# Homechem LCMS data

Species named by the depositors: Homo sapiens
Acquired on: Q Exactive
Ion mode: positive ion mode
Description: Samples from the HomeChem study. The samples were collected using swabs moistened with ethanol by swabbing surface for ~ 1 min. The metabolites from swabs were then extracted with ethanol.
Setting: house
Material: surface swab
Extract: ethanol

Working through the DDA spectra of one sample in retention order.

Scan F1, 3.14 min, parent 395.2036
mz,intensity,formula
87.0439,51,C4H7O2+
89.0596,336,C4H9O2+
99.0439,29,C5H7O2+
107.0850,35,C8H11+
123.0801,36,C8H11O+
125.0957,62,C8H13O+
127.1115,35,C8H15O+
133.0858,135,C6H13O3+
133.1012,27,C10H13+
149.0959,27,C10H13O+
177.1117,44,C8H17O4+
333.2032,33,C18H30NaO4+ (loss of CH2O3)
377.1927,56,C19H30NaO6+ (loss of H2O)
395.2035,999,C19H32NaO7+ (precursor)
Annotation: The ion is C19H32NaO7+. Another ion of the same compound would help confirm this. (p = 0.90)

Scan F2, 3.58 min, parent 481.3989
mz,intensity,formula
81.0698,65,C6H9+
84.0806,55,C5H10N+
89.0595,71,
95.0851,32,C7H11+
99.0437,27,C5H7O2+
123.1166,100,C9H15+
133.0856,42,
137.0599,103,C8H9O2+
140.1431,311,C9H18N+
145.1006,32,C11H13+
161.0955,28,C11H13O+
342.2620,86,
463.2312,35,
481.3986,999,C28H53N2O4+ (precursor)
Annotation: Likely formula C28H52N2O4 ([M+H]+, ion C28H53N2O4+). Likely class: Fatty Acyls. (p = 0.96).
Structure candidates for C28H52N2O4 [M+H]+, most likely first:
Bis(2,2,6,6-tetramethyl-4-piperidyl)sebacate, CC1(C)CC(OC(=O)CCCCCCCCC(=O)OC2CC(C)(C)NC(C)(C)C2)CC(C)(C)N1 (16%)
CC1(C)CC(OC(=O)C(CCCCCCCC(=O)O)C2CC(C)(C)NC(C)(C)C2)CC(C)(C)N1 (4%)
bis(2,2,4,6-tetramethylpiperidin-4-yl) decanedioate, CC1CC(C)(OC(=O)CCCCCCCCC(=O)OC2(C)CC(C)NC(C)(C)C2)CC(C)(C)N1 (3%)
bis(2,2,6,6-tetramethylpiperidin-3-yl) decanedioate, CC1(C)CCC(OC(=O)CCCCCCCCC(=O)OC2CCC(C)(C)NC2(C)C)C(C)(C)N1 (3%)
not listed (74%)

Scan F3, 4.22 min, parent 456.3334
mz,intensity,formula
81.0699,123,C6H9+
84.0809,83,C5H10N+
89.0595,21,
95.0852,27,
97.0649,60,C6H9O+
107.0854,23,
123.1166,199,C9H15+
140.1431,999,C9H18N+
203.1275,27,
438.3209,578,C25H44NO5+ (loss of H2O)
456.3317,631,C25H46NO6+ (precursor)
Annotation: Likely formula C25H45NO6 ([M+H]+, ion C25H46NO6+). Likely class: Fatty Acyls. (p = 0.92)

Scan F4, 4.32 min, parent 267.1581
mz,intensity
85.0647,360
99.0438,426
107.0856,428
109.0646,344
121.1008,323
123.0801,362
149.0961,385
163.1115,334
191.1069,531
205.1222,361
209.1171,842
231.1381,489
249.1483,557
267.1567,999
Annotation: No annotation.

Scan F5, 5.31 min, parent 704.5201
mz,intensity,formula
83.0854,109,C6H11+
87.0439,195,C4H7O2+
87.0805,175,C5H11O+
89.0596,999,
97.1011,173,C7H13+
101.0961,277,C6H13O+
103.0751,553,C5H11O2+
115.1117,128,C7H15O+
133.0851,283,
145.1219,176,C8H17O2+
147.1016,97,C7H15O3+
159.1380,491,C9H19O2+
184.0729,535,C5H15NO4P+
203.1642,157,C11H23O3+
Annotation: PC 30:1, C38H74NO8P, [M+H]+; phosphatidylcholine by its class-specific fragments.

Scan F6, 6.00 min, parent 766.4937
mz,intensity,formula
87.0442,396,C4H7O2+
89.0597,331,C4H9O2+
103.0388,999,C4H7O3+
107.0852,68,C8H11+
121.0647,163,C8H9O+
131.0699,97,C6H11O3+
133.0856,186,C6H13O3+
147.0651,62,C6H11O4+
147.0803,170,C10H11O+
165.0908,82,C10H13O2+
175.0965,77,C8H15O4+
233.1899,334,C16H25O+
277.2154,217,C18H29O2+
766.5048,119,
Annotation: Likely formula C38H68O14 ([M+NH4]+, ion C38H72NO14+). Likely class: Benzene and substituted derivatives. (p = 0.97).
Structure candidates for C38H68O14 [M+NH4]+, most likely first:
CCCCCCCCc1ccc(OCCOCCOCCOCCOCCOCCOCCOCCOCCOCCOCCOCC(=O)O)cc1 (16%)
CC(C)(C)CC(C)(C)c1ccc(OCCOCCOCCOCCOCCOCCOCCOCCOCCOCCOCCOCC(=O)O)cc1 (in silico) (16%)
not listed (68%)

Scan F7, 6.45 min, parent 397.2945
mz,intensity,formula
85.1012,230,C6H13+
89.0596,538,
91.0540,46,C7H7+
93.0697,164,C7H9+
95.0489,40,C6H7O+
95.0852,41,C7H11+
121.0646,999,C8H9O+
133.0858,163,
147.0800,75,C10H11O+
165.0907,312,C10H13O2+
209.1169,70,C12H17O3+ (loss of C11H24O2)
247.2049,61,C17H27O+ (loss of C6H14O4)
271.1537,311,C14H23O5+ (loss of C9H18)
291.2304,50,C19H31O2+ (loss of C4H10O3)
Annotation: The ion is C23H41O5+. (p = 1.00)

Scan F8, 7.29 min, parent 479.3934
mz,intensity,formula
83.0854,40,C6H11+
85.1012,184,C6H13+
87.0439,48,C4H7O2+
89.0596,999,
97.1010,52,C7H13+
107.0704,21,
111.1164,23,
125.1321,31,
133.0856,339,
177.1120,78,
283.1747,55,C12H27O7+ (loss of C14H28)
335.8855,24,
411.3943,23,
426.6527,23,
Annotation: The ion is C26H55O7+. Likely class: Organooxygen compounds. (p = 1.00)

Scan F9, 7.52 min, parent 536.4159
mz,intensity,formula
89.0597,415,
105.0863,63,
133.0854,90,
155.0699,590,C8H11O3+
157.0854,79,C8H13O3+
173.0806,999,C8H13O4+
195.1225,115,C8H19O5+
217.1067,117,C10H17O5+
222.0786,66,
302.9029,67,
305.1588,307,
378.9980,80,
391.3411,195,C22H47O5+ (loss of C6H11NO3)
Annotation: Likely formula C28H54O8 ([M+NH4]+, ion C28H58NO8+). Likely class: Fatty Acyls. (p = 0.97).
Structure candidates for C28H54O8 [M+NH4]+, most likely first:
CCCCCCCCCCCCCCOCCOCCOCCOCCOC(=O)CCCCC(=O)O (in silico) (18%)
not listed (82%)
